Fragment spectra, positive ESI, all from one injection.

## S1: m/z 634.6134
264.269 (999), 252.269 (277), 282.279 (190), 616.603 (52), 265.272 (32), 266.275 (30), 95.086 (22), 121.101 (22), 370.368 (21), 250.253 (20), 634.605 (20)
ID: ceramide; Cer 18:1;O2/23:1; C41H79NO3; [M+H]+. tR 64.4 min.
Assigned peaks: 252.269: C17H34N+; 264.269: C18H34N+; 282.279: C18H36NO+; 616.603: C41H78NO2+ loss of H2O

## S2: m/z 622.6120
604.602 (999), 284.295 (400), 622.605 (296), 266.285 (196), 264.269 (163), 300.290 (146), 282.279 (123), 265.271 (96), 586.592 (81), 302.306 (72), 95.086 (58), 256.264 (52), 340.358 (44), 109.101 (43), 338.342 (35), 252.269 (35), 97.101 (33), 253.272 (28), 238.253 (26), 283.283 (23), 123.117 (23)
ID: Ion C40H80NO3+, likely [M+H]+ of C40H79NO3; structure open. Class: Sphingolipids. Estimated probability 0.96. tR 63.1 min.
Assigned peaks: 95.086: C7H11+; 109.101: C8H13+; 256.264: C16H34NO+; 264.269: C18H34N+; 266.285: C18H36N+; 282.279: C18H36NO+; 284.295: C18H38NO+; 300.290: C18H38NO2+; 302.306: C18H40NO2+; 340.358: C22H46NO+; 586.592: C40H76NO+ loss of 2 H2O; 604.602: C40H78NO2+ loss of H2O

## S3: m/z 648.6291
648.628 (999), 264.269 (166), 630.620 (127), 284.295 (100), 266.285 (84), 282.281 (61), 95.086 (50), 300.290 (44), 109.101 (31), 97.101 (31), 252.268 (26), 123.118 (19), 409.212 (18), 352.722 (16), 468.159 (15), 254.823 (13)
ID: ceramide; Cer 18:1;O2/24:1; C42H81NO3; [M+H]+. tR 64.1 min.
Assigned peaks: 95.086: C7H11+; 97.101: C7H13+; 109.101: C8H13+; 123.118: C9H15+; 252.268: C17H34N+; 264.269: C18H34N+; 266.285: C18H36N+; 282.281: C18H36NO+; 284.295: C18H38NO+; 300.290: C18H38NO2+; 630.620: C42H80NO2+ loss of H2O; 648.628: precursor

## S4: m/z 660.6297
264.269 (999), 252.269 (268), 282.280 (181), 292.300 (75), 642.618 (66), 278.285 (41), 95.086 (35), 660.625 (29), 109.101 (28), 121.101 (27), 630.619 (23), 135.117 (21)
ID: [M+H]+ of Cer 18:1;O2/25:2, C43H81NO3 (rule-based lipid annotation). tR 64.1 min.
Assigned peaks: 252.269: C17H34N+; 264.269: C18H34N+; 278.285: C19H36N+; 282.280: C18H36NO+; 292.300: C20H38N+; 642.618: C43H80NO2+ loss of H2O; 660.625: precursor

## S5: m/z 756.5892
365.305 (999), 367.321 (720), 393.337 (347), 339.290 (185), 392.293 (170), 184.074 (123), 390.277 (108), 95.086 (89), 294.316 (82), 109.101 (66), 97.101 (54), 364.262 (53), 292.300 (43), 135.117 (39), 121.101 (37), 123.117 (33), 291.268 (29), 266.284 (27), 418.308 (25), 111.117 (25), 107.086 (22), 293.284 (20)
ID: Composition C43H83NO7P+; not identified further. Class: Glycerophospholipids. Estimated probability 1.00. tR 63.1 min.
Assigned peaks: 95.086: C7H11+; 97.101: C7H13+; 109.101: C8H13+; 184.074: C5H15NO4P+; 292.300: C20H38N+; 294.316: C20H40N+; 339.290: C21H39O3+; 365.305: C23H41O3+; 367.321: C23H43O3+; 390.277: C20H41NO4P+; 393.337: C25H45O3+

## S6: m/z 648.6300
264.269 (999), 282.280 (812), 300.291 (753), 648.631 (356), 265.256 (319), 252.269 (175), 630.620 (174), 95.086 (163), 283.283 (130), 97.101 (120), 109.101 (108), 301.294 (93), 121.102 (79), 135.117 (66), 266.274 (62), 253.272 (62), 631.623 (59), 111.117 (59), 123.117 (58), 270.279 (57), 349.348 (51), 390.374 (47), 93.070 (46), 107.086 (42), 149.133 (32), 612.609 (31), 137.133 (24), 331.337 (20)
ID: Fragments are those of a ceramide. Mass fits Cer 18:1;O2/24:1, C42H81NO3, as [M+H]+. tR 63.1 min.
Assigned peaks: 93.070: C7H9+; 95.086: C7H11+; 97.101: C7H13+; 107.086: C8H11+; 109.101: C8H13+; 111.117: C8H15+; 121.102: C9H13+; 123.117: C9H15+; 135.117: C10H15+; 252.269: C17H34N+; 264.269: C18H34N+; 270.279: C17H36NO+; 282.280: C18H36NO+; 300.291: C18H38NO2+; 349.348: C24H45O+; 390.374: C26H48NO+; 630.620: C42H80NO2+ loss of H2O; 648.631: precursor

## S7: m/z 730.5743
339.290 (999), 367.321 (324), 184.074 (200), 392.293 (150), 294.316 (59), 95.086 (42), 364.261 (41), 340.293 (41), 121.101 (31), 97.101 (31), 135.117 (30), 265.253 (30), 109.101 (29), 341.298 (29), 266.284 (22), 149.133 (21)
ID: Composition C41H81NO7P+; not identified further. Class: Glycerophospholipids. Estimated probability 0.99. tR 63.7 min.
Assigned peaks: 95.086: C7H11+; 184.074: C5H15NO4P+; 294.316: C20H40N+; 339.290: C21H39O3+; 364.261: C18H39NO4P+; 367.321: C23H43O3+

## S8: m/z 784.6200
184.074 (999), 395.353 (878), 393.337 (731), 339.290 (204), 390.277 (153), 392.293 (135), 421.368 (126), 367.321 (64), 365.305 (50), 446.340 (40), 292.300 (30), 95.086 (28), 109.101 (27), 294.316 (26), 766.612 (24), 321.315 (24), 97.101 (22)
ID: Composition C45H87NO7P+; not identified further. Estimated probability 1.00. tR 64.7 min.
Assigned peaks: 184.074: C5H15NO4P+; 339.290: C21H39O3+; 365.305: C23H41O3+; 367.321: C23H43O3+; 393.337: C25H45O3+; 395.353: C25H47O3+; 421.368: C27H49O3+; 446.340: C24H49NO4P+

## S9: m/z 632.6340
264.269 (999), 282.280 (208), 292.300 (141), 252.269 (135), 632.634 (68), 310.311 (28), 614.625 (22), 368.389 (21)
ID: Cer 18:1;O2/24:0, C42H83NO3, [M+H-H2O]+; ceramide by its class-specific fragments. Double-bond positions are not determined. tR 65.7 min.
Assigned peaks: 252.269: C17H34N+; 264.269: C18H34N+; 282.280: C18H36NO+; 292.300: C20H38N+; 632.634: precursor

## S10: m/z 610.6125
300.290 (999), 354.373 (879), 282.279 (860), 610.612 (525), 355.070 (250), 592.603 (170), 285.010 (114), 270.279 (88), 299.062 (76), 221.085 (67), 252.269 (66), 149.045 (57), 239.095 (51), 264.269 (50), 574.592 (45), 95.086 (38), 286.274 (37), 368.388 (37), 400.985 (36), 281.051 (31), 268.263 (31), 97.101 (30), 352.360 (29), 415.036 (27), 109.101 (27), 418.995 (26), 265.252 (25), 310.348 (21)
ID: Lipid Cer 39:0;O2 (C39H79NO3, [M+H]+); chains and positions are not fixed. Estimated probability 0.93. tR 66.4 min.
Assigned peaks: 252.269: C17H34N+; 264.269: C18H34N+; 270.279: C17H36NO+; 282.279: C18H36NO+; 300.290: C18H38NO2+; 354.373: C23H48NO+; 574.592: C39H76NO+ loss of 2 H2O; 592.603: C39H78NO2+ loss of H2O; 610.612: precursor

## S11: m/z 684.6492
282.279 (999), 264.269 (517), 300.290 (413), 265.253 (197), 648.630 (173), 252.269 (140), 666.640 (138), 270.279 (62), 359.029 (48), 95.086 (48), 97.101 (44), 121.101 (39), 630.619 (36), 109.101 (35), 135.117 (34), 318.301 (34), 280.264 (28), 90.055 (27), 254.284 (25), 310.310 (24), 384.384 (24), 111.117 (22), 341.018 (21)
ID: Ion C42H86NO5+, likely [M+H]+ of C42H85NO5; structure open. Estimated probability 0.97. tR 64.3 min.
Assigned peaks: 95.086: C7H11+; 97.101: C7H13+; 252.269: C17H34N+; 264.269: C18H34N+; 265.253: C18H33O+; 270.279: C17H36NO+; 282.279: C18H36NO+; 300.290: C18H38NO2+; 648.630: C42H82NO3+ loss of 2 H2O; 666.640: C42H84NO4+ loss of H2O

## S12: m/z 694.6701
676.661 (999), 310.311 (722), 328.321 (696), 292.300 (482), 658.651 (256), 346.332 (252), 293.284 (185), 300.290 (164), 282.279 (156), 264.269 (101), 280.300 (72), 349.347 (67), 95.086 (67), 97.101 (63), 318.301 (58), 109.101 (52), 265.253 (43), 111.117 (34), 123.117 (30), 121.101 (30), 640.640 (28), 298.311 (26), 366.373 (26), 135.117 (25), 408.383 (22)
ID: Ion C44H88NO4+, likely [M+H]+ of C44H87NO4; structure open. Class: Sphingolipids. Estimated probability 0.96. tR 64.8 min.
Assigned peaks: 95.086: C7H11+; 97.101: C7H13+; 109.101: C8H13+; 264.269: C18H34N+; 265.253: C18H33O+; 280.300: C19H38N+; 282.279: C18H36NO+; 292.300: C20H38N+; 293.284: C20H37O+; 300.290: C18H38NO2+; 310.311: C20H40NO+; 318.301: C18H40NO3+; 328.321: C20H42NO2+; 346.332: C20H44NO3+; 349.347: C24H45O+; 658.651: C44H84NO2+ loss of 2 H2O; 676.661: C44H86NO3+ loss of H2O

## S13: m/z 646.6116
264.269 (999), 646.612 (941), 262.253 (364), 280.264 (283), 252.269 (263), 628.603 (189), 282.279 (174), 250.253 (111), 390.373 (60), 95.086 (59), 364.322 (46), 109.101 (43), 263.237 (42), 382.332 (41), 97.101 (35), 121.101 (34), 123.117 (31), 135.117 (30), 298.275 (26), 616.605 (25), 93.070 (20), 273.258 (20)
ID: Level 3: Cer 42:3;O2 | C42H79NO3 | [M+H]+. tR 64.0 min.
Assigned peaks: 95.086: C7H11+; 109.101: C8H13+; 250.253: C17H32N+; 252.269: C17H34N+; 262.253: C18H32N+; 263.237: C18H31O+; 264.269: C18H34N+; 280.264: C18H34NO+; 282.279: C18H36NO+; 364.322: C23H42NO2+; 382.332: C23H44NO3+; 390.373: C26H48NO+; 628.603: C42H78NO2+ loss of H2O; 646.612: precursor

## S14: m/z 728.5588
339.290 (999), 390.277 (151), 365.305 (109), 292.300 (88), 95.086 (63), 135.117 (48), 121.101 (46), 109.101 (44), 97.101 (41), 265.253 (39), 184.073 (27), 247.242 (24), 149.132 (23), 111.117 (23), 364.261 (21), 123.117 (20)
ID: Ion C41H79NO7P+, likely [M+H]+ of C41H78NO7P; structure open. Class: Glycerophospholipids. Estimated probability 0.97. tR 65.1 min.
Assigned peaks: 95.086: C7H11+; 97.101: C7H13+; 109.101: C8H13+; 121.101: C9H13+; 135.117: C10H15+; 292.300: C20H38N+; 339.290: C21H39O3+; 365.305: C23H41O3+; 390.277: C20H41NO4P+

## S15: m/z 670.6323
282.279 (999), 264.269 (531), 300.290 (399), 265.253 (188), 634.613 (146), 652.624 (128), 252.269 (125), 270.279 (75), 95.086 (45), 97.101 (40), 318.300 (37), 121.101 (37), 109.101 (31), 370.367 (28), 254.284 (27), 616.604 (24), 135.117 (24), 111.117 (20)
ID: Composition C41H84NO5+; not identified further. Estimated probability 1.00. tR 63.4 min.
Assigned peaks: 95.086: C7H11+; 97.101: C7H13+; 252.269: C17H34N+; 264.269: C18H34N+; 265.253: C18H33O+; 270.279: C17H36NO+; 282.279: C18H36NO+; 300.290: C18H38NO2+; 634.613: C41H80NO3+ loss of 2 H2O; 652.624: C41H82NO4+ loss of H2O

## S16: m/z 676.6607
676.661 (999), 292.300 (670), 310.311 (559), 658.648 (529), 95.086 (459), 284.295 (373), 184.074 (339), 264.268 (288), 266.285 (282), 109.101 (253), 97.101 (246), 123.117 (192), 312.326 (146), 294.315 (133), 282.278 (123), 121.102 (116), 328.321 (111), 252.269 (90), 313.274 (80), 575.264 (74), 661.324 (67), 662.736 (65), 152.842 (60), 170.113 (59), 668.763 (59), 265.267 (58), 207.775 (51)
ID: Level 3: Cer 44:2;O2 | C44H85NO3 | [M+H]+. tR 65.7 min.
Assigned peaks: 95.086: C7H11+; 97.101: C7H13+; 109.101: C8H13+; 121.102: C9H13+; 123.117: C9H15+; 252.269: C17H34N+; 264.268: C18H34N+; 266.285: C18H36N+; 282.278: C18H36NO+; 284.295: C18H38NO+; 292.300: C20H38N+; 294.315: C20H40N+; 310.311: C20H40NO+; 312.326: C20H42NO+; 313.274: C19H37O3+; 328.321: C20H42NO2+; 658.648: C44H84NO2+ loss of H2O; 676.661: precursor

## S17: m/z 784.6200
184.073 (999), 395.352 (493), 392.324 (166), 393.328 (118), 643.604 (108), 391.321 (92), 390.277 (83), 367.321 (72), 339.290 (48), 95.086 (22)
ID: Composition C45H87NO7P+; not identified further. Class: Glycerophospholipids. Estimated probability 0.99. tR 63.7 min.
Assigned peaks: 184.073: C5H15NO4P+; 339.290: C21H39O3+; 367.321: C23H43O3+; 390.277: C20H41NO4P+; 391.321: C25H43O3+; 395.352: C25H47O3+; 643.604: C43H79O3+

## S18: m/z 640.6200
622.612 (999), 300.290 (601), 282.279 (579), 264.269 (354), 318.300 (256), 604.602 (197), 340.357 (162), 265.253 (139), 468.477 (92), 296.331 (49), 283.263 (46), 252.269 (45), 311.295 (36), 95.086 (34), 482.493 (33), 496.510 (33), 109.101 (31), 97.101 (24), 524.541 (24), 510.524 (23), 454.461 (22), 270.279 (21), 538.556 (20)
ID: Ion C40H82NO4+, likely [M+H]+ of C40H81NO4; structure open. Class: Sphingolipids. Estimated probability 0.98. tR 63.4 min.
Assigned peaks: 252.269: C17H34N+; 264.269: C18H34N+; 265.253: C18H33O+; 282.279: C18H36NO+; 283.263: C18H35O2+; 296.331: C20H42N+; 300.290: C18H38NO2+; 318.300: C18H40NO3+; 340.357: C22H46NO+; 468.477: C30H62NO2+; 604.602: C40H78NO2+ loss of 2 H2O; 622.612: C40H80NO3+ loss of H2O

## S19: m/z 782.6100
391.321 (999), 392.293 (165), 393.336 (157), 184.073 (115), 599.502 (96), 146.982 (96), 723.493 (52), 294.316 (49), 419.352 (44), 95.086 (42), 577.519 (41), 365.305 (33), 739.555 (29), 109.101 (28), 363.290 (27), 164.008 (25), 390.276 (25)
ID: Composition C45H85NO7P+; not identified further. Class: Glycerophospholipids. Estimated probability 0.97. tR 64.3 min.
Assigned peaks: 95.086: C7H11+; 184.073: C5H15NO4P+; 294.316: C20H40N+; 391.321: C25H43O3+; 393.336: C25H45O3+; 419.352: C27H47O3+; 577.519: C37H69O4+; 599.502: C39H67O4+

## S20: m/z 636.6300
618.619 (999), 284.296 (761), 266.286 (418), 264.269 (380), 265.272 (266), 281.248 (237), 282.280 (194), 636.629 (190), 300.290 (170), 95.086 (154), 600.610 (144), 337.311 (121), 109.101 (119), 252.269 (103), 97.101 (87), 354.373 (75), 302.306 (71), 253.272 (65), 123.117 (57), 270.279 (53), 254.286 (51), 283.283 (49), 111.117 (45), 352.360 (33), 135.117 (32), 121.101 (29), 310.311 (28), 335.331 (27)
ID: Head-group and chain ions give ceramide: Cer 18:1;O2/23:0, C41H81NO3, [M+H]+. Double-bond positions are not determined. tR 64.1 min.
Assigned peaks: 95.086: C7H11+; 97.101: C7H13+; 109.101: C8H13+; 111.117: C8H15+; 123.117: C9H15+; 252.269: C17H34N+; 264.269: C18H34N+; 266.286: C18H36N+; 270.279: C17H36NO+; 281.248: C18H33O2+; 282.280: C18H36NO+; 284.296: C18H38NO+; 300.290: C18H38NO2+; 302.306: C18H40NO2+; 337.311: C22H41O2+; 354.373: C23H48NO+; 600.610: C41H78NO+ loss of 2 H2O; 618.619: C41H80NO2+ loss of H2O; 636.629: precursor

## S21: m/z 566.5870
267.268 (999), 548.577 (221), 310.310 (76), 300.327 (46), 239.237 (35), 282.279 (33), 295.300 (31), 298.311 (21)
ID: Ion C37H76NO2+, likely [M+H]+ of C37H75NO2; structure open. Estimated probability 0.90. tR 64.8 min.
Assigned peaks: 267.268: C18H35O+; 300.327: C19H42NO+; 310.310: C20H40NO+; 548.577: C37H74NO+ loss of H2O

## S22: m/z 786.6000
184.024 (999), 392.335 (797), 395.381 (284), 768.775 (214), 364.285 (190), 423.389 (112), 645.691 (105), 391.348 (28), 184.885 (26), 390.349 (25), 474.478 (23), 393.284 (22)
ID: Composition C44H85NO8P+; not identified further. Estimated probability 0.92. tR 65.6 min.
Assigned peaks: 184.024: C7H6NO5+; 364.285: C22H38NO3+; 392.335: C21H46NO5+; 423.389: C30H49N+•

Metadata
Source: Homo sapiens
Mass spectrometer: LTQ Orbitrap Velos
Study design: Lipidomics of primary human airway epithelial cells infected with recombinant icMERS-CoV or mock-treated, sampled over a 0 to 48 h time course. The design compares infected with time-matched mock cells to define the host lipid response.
Extract: MPLEx chloroform/methanol, lipid phase
Method: lipidomics, positive mode, LC-MS/MS, LTQ Orbitrap Velos
Material: primary human airway epithelial cells
Time: 36 h
Treatment: icMERS-CoV infection
Dataset: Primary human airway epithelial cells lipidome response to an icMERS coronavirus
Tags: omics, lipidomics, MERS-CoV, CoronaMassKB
